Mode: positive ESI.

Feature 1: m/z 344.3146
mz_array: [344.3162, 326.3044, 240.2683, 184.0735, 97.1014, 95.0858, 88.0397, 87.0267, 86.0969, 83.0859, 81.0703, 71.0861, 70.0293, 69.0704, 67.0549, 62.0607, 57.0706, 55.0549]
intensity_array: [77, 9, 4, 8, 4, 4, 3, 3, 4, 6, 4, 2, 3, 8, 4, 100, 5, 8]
annotation: ["precursor", null, "C16H34N+", null, "C7H13+", "C7H11+", null, null, "C5H12N+", "C6H11+", "C6H9+", null, null, "C5H9+", "C5H7+", "C2H8NO+", "C4H9+", "C4H7+"]
Likely formula C20H41NO3 ([M+H]+, ion C20H42NO3+). Likely class: Organonitrogen compounds. Confidence 0.97. Eluted at 3.1 min.
Ranked candidates for C20H41NO3 [M+H]+: 12-hydroxy-N-(2-hydroxyethyl)octadecanamide, CCCCCCC(O)CCCCCCCCCCC(=O)NCCO 45%; 7-hydroxy-N-(2-hydroxyethyl)octadecanamide, CCCCCCCCCCCC(O)CCCCCC(=O)NCCO 9%; 10-hydroxy-N-(2-hydroxyethyl)octadecanamide, CCCCCCCCC(O)CCCCCCCCC(=O)NCCO 8%; 18-hydroxy-N-(2-hydroxyethyl)octadecanamide, O=C(CCCCCCCCCCCCCCCCCO)NCCO 7%; CCCCCCCCCCCCCCCC(O)CC(=O)NCCO (in silico) 3%; something else 28%

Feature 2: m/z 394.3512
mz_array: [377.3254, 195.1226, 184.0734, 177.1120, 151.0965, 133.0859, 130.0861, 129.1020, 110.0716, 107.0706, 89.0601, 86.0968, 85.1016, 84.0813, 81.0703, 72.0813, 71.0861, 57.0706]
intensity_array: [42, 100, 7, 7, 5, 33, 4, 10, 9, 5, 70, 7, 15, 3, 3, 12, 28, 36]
annotation: ["C21H45O5+", "C8H19O5+", null, null, "C6H15O4+", null, null, null, null, "C4H11O3+", null, null, "C6H13+", null, null, null, "C5H11+", "C4H9+"]
Likely formula C21H44O5 ([M+NH4]+, ion C21H48NO5+). Likely class: Organooxygen compounds. Confidence 0.96. Eluted at 3.1 min.
Ranked candidates for C21H44O5 [M+NH4]+: 2-[2-[2-(2-tridecoxyethoxy)ethoxy]ethoxy]ethanol, CCCCCCCCCCCCCOCCOCCOCCOCCO 30%; 2-[2-[2-[2-(11-methyldodecoxy)ethoxy]ethoxy]ethoxy]ethanol, CC(C)CCCCCCCCCCOCCOCCOCCOCCO 5%; something else 65%

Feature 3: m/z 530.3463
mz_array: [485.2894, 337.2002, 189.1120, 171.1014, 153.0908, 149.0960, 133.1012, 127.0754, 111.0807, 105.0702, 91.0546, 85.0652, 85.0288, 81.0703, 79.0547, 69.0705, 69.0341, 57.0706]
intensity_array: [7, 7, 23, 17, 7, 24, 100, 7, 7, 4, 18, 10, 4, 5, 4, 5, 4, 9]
annotation: ["C29H41O6+", "C19H29O5+", "C9H17O4+", "C9H15O3+", "C9H13O2+", "C10H13O+", "C10H13+", "C7H11O2+", "C7H11O+", null, "C7H7+", "C5H9O+", "C4H5O2+", "C6H9+", "C6H7+", "C5H9+", "C4H5O+", "C4H9+"]
Likely formula C31H44O6 ([M+NH4]+, ion C31H48NO6+). Likely class: Benzene and substituted derivatives. Confidence 0.90. Eluted at 3.1 min.

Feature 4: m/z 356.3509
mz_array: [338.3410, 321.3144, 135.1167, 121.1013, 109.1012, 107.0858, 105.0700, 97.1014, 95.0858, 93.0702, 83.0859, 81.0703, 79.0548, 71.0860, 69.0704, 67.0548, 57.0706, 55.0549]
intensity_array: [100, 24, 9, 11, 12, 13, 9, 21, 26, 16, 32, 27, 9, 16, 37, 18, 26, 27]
annotation: ["C22H44NO+", null, "C10H15+", "C9H13+", "C8H13+", "C8H11+", "C8H9+", "C7H13+", "C7H11+", "C7H9+", "C6H11+", "C6H9+", "C6H7+", "C5H11+", "C5H9+", "C5H7+", "C4H9+", "C4H7+"]
The ion is C22H46NO2+. Confidence 1.00. Eluted at 3.2 min.

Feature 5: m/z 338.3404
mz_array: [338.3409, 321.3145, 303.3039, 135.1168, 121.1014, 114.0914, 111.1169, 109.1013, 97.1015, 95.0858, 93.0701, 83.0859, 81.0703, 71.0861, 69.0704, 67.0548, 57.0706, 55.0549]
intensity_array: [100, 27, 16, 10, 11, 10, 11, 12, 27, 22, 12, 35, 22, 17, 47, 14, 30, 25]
annotation: ["precursor", "C22H41O+", null, "C10H15+", "C9H13+", "C6H12NO+", "C8H15+", "C8H13+", "C7H13+", "C7H11+", "C7H9+", "C6H11+", "C6H9+", "C5H11+", "C5H9+", "C5H7+", "C4H9+", "C4H7+"]
The ion is C22H44NO+. Likely class: Fatty Acyls. Confidence 1.00. Eluted at 3.2 min.

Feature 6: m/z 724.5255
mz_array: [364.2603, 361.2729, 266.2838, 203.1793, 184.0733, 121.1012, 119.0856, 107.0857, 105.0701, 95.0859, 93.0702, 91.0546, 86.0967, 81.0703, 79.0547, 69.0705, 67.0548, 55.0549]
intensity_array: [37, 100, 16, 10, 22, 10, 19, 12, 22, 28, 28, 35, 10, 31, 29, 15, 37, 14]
annotation: ["C18H39NO4P+", "C23H37O3+", "C18H36N+", "C15H23+", "C5H15NO4P+", "C9H13+", "C9H11+", "C8H11+", "C8H9+", "C7H11+", "C7H9+", "C7H7+", "C5H12N+", "C6H9+", "C6H7+", "C5H9+", "C5H7+", "C4H7+"]
The ion is C41H75NO7P+. Likely class: Glycerophospholipids. Confidence 1.00. Eluted at 3.2 min.

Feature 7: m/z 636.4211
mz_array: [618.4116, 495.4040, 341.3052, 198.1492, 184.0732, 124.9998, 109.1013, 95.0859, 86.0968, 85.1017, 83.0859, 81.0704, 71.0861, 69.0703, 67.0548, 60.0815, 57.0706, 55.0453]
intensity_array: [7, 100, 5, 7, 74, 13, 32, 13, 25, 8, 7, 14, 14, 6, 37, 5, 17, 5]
annotation: ["C32H61NO8P+", "C30H55O5+", "C21H41O3+", "C11H20NO2+", "C5H15NO4P+", "C2H6O4P+", "C8H13+", "C7H11+", "C5H12N+", "C6H13+", "C6H11+", "C6H9+", "C5H11+", "C5H9+", "C5H7+", "C3H10N+", "C4H9+", null]
The ion is C32H63NO9P+. Likely class: Glycerophospholipids. Confidence 0.98. Eluted at 3.2 min.

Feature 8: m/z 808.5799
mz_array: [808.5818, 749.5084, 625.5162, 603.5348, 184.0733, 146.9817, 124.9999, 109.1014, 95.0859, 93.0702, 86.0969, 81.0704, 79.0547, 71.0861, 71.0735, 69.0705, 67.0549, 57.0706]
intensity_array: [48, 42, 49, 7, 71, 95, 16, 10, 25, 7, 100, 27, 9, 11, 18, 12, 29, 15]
annotation: ["precursor", "C41H75NaO8P+", null, null, null, "C2H5NaO4P+", null, "C8H13+", "C7H11+", "C7H9+", "C5H12N+", "C6H9+", "C6H7+", "C5H11+", null, "C5H9+", "C5H7+", "C4H9+"]
Tentative composition C44H84NNaO8P+. Confidence 0.52. Eluted at 3.2 min.

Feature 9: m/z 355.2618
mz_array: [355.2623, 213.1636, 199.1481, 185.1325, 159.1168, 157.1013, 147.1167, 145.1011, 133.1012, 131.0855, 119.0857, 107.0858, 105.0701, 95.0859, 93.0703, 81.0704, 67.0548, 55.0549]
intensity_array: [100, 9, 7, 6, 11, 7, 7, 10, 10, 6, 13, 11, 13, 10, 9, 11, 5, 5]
annotation: ["precursor", "C16H21+", "C15H19+", "C14H17+", "C12H15+", "C12H13+", "C11H15+", "C11H13+", "C10H13+", "C10H11+", "C9H11+", "C8H11+", "C8H9+", "C7H11+", "C7H9+", "C6H9+", "C5H7+", "C4H7+"]
The ion is C24H35O2+. Likely class: Steroids and steroid derivatives. Confidence 1.00. Eluted at 3.2 min.

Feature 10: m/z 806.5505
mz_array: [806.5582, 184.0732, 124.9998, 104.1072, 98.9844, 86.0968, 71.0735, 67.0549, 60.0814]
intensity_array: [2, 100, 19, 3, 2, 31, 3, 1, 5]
annotation: ["precursor", "C5H15NO4P+", "C2H6O4P+", null, null, "C5H12N+", null, null, "C3H10N+"]
The ion is C42H81NO11P+. Likely class: Glycerophospholipids. Confidence 0.96. Eluted at 3.3 min.

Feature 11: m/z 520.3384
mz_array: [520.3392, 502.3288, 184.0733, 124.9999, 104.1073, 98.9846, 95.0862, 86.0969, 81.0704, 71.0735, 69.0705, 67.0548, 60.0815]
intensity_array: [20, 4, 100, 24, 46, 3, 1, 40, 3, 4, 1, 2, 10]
annotation: ["precursor", null, "C5H15NO4P+", "C2H6O4P+", "C5H14NO+", null, null, "C5H12N+", null, null, null, null, "C3H10N+"]
LPC 18:2, C26H50NO7P, [M+H]+; lysophosphatidylcholine by its class-specific fragments. Eluted at 3.3 min.

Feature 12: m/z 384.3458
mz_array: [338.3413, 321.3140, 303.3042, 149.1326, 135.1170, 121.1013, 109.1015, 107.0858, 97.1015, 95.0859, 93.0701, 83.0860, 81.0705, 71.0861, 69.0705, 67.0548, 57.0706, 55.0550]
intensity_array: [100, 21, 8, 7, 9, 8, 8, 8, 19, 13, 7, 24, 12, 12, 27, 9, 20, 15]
annotation: ["C22H44NO+", null, "C22H39+", "C11H17+", "C10H15+", "C9H13+", "C8H13+", "C8H11+", "C7H13+", "C7H11+", "C7H9+", "C6H11+", "C6H9+", "C5H11+", "C5H9+", "C5H7+", "C4H9+", "C4H7+"]
Likely formula C23H45NO3 ([M+H]+, ion C23H46NO3+). Likely class: Fatty Acyls. Confidence 0.95. Eluted at 3.3 min.

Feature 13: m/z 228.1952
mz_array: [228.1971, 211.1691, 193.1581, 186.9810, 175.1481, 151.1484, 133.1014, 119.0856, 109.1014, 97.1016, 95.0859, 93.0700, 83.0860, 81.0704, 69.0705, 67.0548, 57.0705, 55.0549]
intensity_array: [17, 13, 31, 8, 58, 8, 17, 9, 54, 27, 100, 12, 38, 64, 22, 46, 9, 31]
annotation: ["precursor", "C13H23O2+", null, null, "C13H19+", "C11H19+", "C10H13+", "C9H11+", "C8H13+", "C7H13+", "C7H11+", "C7H9+", "C6H11+", "C6H9+", "C5H9+", "C5H7+", "C4H9+", "C4H7+"]
The ion is C13H26NO2+. Likely class: Fatty Acyls. Confidence 1.00. Eluted at 3.3 min.

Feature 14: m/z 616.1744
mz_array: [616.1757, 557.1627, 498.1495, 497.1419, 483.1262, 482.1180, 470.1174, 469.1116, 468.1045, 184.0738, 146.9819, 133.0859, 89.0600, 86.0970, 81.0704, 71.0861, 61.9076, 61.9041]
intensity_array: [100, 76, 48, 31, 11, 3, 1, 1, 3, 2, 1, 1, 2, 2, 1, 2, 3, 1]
Not annotated. Eluted at 3.3 min.

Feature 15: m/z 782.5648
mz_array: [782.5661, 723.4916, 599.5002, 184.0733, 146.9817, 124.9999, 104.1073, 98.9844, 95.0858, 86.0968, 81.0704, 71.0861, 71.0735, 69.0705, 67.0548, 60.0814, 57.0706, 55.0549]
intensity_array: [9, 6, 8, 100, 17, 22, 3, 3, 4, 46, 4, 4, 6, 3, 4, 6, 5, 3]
annotation: ["precursor", null, "C37H68NaO4+", null, "C2H5NaO4P+", null, null, null, "C7H11+", "C5H12N+", null, null, null, null, "C5H7+", "C3H10N+", "C4H9+", null]
The ion is C42H82NNaO8P+. Likely class: Glycerophospholipids. Confidence 0.95. Eluted at 3.3 min.

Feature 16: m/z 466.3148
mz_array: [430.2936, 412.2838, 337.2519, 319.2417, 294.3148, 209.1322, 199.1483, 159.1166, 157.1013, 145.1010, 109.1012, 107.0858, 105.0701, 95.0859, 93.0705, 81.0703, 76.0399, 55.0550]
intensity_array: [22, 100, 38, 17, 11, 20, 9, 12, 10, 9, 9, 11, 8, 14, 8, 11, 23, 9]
annotation: [null, "C26H38NO3+", "C24H33O+", "C24H31+", null, "C16H17+", "C15H19+", "C12H15+", "C12H13+", "C11H13+", "C8H13+", "C8H11+", "C8H9+", "C7H11+", "C7H9+", "C6H9+", "C2H6NO2+", "C4H7+"]
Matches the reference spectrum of glycocholic acid. Formula C26H43NO6, ion [M+H]+, structure OC1CCC2(C)C(C1)CC(O)C1C2CC(O)C2(C)C(C(C)CCC(=O)NCC(=O)O)CCC12. Belongs to Lipids and lipid-like molecules / Steroids and steroid derivatives. Eluted at 3.3 min.

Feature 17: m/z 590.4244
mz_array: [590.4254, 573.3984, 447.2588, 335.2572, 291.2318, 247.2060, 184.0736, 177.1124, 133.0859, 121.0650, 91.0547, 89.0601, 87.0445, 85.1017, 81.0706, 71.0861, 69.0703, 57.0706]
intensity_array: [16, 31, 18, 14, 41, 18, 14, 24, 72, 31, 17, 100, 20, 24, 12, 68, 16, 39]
annotation: ["precursor", "C31H57O9+", "C22H39O9+", null, "C19H31O2+", "C17H27O+", "C9H12O4+•", null, null, "C8H9O+", "C7H7+", null, "C4H7O2+", "C6H13+", "C6H9+", "C5H11+", "C5H9+", "C4H9+"]
The ion is C31H60NO9+. Likely class: Phenol ethers. Confidence 1.00. Eluted at 3.4 min.

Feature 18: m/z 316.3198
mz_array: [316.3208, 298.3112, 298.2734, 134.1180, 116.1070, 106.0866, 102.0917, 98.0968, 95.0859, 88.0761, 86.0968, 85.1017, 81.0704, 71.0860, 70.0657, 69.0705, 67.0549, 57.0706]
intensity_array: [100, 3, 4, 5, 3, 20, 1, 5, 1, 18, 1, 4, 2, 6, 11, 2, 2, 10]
annotation: ["precursor", "C19H40NO+", null, null, "C6H14NO+", "C4H12NO2+", "C5H12NO+", null, null, "C4H10NO+", "C5H12N+", "C6H13+", null, "C5H11+", "C4H8N+", "C5H9+", null, "C4H9+"]
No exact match. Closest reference: 2,2'-(Tetradecylimino)diethanol, CCCCCCCCCCCCCCN(CCO)CCO ([M+H]+ 302.3054), shifted by +14.0157 (+CH2). (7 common, 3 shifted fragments) That gives C19H41NO2 ([M+H]+). Treat the relationship as a lead only. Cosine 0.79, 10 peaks. Eluted at 3.4 min.

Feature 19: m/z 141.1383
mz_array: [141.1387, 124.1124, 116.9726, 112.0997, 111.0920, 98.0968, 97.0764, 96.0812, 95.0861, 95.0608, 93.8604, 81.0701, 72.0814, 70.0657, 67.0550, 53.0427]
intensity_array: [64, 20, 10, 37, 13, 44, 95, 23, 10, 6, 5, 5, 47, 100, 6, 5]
annotation: ["precursor", "C8H14N+", null, null, "C6H11N2+", "C6H12N+", "C5H9N2+", "C6H10N+", "C7H11+", null, null, "C6H9+", "C4H10N+", "C4H8N+", "C5H7+", null]
Likely formula C8H16N2 ([M+H]+, ion C8H17N2+). Confidence 0.85. Eluted at 3.4 min.

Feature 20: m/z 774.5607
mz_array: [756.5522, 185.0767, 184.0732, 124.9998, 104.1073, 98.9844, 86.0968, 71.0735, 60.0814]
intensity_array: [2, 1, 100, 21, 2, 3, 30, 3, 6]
annotation: [null, null, "C5H15NO4P+", "C2H6O4P+", null, null, "C5H12N+", null, "C3H10N+"]
The ion is C42H81NO9P+. Likely class: Glycerophospholipids. Confidence 0.95. Eluted at 3.4 min.

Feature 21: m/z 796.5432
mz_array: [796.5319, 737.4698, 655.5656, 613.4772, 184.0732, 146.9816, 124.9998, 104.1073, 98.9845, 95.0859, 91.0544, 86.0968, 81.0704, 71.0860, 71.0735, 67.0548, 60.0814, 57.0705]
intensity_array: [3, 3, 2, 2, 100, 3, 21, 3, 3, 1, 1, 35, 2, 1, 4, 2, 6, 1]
annotation: [null, null, null, null, null, null, null, null, null, null, null, "C5H12N+", null, null, null, null, "C3H10N+", null]
The ion is C42H80NNaO9P+. Likely class: Glycerophospholipids. Another ion of the same compound would help confirm this. Confidence 0.93. Eluted at 3.4 min.

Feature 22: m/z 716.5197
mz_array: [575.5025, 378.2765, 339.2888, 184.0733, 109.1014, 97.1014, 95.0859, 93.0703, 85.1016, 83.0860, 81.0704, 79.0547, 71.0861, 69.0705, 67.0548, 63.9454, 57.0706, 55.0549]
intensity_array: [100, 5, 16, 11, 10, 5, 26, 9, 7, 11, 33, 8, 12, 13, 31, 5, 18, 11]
annotation: ["C37H67O4+", "C19H41NO4P+", "C21H39O3+", "C5H15NO4P+", "C8H13+", "C7H13+", "C7H11+", "C7H9+", "C6H13+", "C6H11+", "C6H9+", "C6H7+", "C5H11+", "C5H9+", "C5H7+", null, "C4H9+", "C4H7+"]
The ion is C39H75NO8P+. Likely class: Glycerophospholipids. Confidence 1.00. Eluted at 3.5 min.

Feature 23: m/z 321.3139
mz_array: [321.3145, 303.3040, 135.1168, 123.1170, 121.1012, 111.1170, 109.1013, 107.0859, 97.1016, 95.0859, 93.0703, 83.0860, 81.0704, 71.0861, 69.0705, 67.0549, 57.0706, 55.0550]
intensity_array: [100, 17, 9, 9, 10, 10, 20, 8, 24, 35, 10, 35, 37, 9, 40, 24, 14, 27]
annotation: ["precursor", "C22H39+", "C10H15+", "C9H15+", "C9H13+", "C8H15+", "C8H13+", "C8H11+", "C7H13+", "C7H11+", "C7H9+", "C6H11+", "C6H9+", "C5H11+", "C5H9+", "C5H7+", "C4H9+", "C4H7+"]
The ion is C22H41O+. Likely class: Fatty Acyls. Confidence 1.00. Eluted at 3.5 min.

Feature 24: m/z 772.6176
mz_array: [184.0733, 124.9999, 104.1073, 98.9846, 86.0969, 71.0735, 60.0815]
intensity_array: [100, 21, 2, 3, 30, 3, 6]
annotation: ["C5H15NO4P+", "C2H6O4P+", null, null, "C5H12N+", null, "C3H10N+"]
ether phosphatidylcholine; PC O-36:2; C44H86NO7P; [M+H]+. Only the total of carbons and double bonds is known. Eluted at 3.5 min.

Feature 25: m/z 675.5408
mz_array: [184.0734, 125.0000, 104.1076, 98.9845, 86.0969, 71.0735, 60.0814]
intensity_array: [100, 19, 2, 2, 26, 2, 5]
annotation: ["C5H15NO4P+", "C2H6O4P+", null, null, "C5H12N+", null, "C3H10N+"]
Fragments are those of a sphingomyelin. Mass fits SM 32:1;O2, C37H75N2O6P, as [M+H]+. Eluted at 3.5 min.

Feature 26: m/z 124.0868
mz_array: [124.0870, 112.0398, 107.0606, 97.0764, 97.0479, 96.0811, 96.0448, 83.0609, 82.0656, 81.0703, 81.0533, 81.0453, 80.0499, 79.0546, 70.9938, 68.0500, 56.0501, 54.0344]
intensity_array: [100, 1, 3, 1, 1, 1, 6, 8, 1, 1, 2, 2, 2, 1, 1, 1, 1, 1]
annotation: ["precursor", null, "C6H7N2+", "C5H9N2+", null, null, null, "C4H7N2+", "C5H8N+", null, null, "C4H5N2+", "C5H6N+", null, null, "C4H6N+", "C3H6N+", "C3H4N+"]
The ion is C6H10N3+. Confidence 1.00. Eluted at 3.5 min.

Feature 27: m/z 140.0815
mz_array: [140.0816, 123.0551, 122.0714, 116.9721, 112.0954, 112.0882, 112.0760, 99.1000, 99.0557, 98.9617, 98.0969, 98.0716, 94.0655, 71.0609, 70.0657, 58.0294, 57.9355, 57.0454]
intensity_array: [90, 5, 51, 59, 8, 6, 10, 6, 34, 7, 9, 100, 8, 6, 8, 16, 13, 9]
annotation: ["precursor", "C6H7N2O+", "C6H8N3+", null, null, "C5H10N3+", null, null, "C4H7N2O+", null, null, "C4H8N3+", null, "C3H7N2+", "C4H8N+", "C2H4NO+", null, "C2H5N2+"]
The ion is C6H10N3O+. Confidence 1.00. Eluted at 3.5 min.

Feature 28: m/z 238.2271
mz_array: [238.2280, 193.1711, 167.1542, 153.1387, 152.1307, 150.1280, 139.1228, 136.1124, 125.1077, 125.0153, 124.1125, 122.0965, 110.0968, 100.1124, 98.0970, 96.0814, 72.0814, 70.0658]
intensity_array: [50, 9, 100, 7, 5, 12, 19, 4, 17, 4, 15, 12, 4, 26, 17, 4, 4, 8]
annotation: ["precursor", "C12H21N2+", "C10H19N2+", "C9H17N2+", null, "C10H16N+", "C8H15N2+", null, "C7H13N2+", null, "C8H14N+", "C8H12N+", "C7H12N+", "C6H14N+", "C6H12N+", "C6H10N+", "C4H10N+", "C4H8N+"]
The ion is C14H28N3+. Confidence 0.92. Eluted at 3.6 min.

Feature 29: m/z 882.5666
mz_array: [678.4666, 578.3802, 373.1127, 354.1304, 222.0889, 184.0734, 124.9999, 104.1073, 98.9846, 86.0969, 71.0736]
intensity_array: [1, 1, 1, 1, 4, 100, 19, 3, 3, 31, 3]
Unassigned. Eluted at 3.6 min.

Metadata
Organism or sample type: Golden Syrian hamster
MS platform: Q Exactive Plus
Preparation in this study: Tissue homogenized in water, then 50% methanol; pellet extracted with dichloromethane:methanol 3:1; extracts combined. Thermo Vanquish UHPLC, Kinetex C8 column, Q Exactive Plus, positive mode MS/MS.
Sample: treatment: no antibiotics; method: C8 column, positive mode, Q Exactive Plus; health: infected with Leishmania donovani; material: gut
Title: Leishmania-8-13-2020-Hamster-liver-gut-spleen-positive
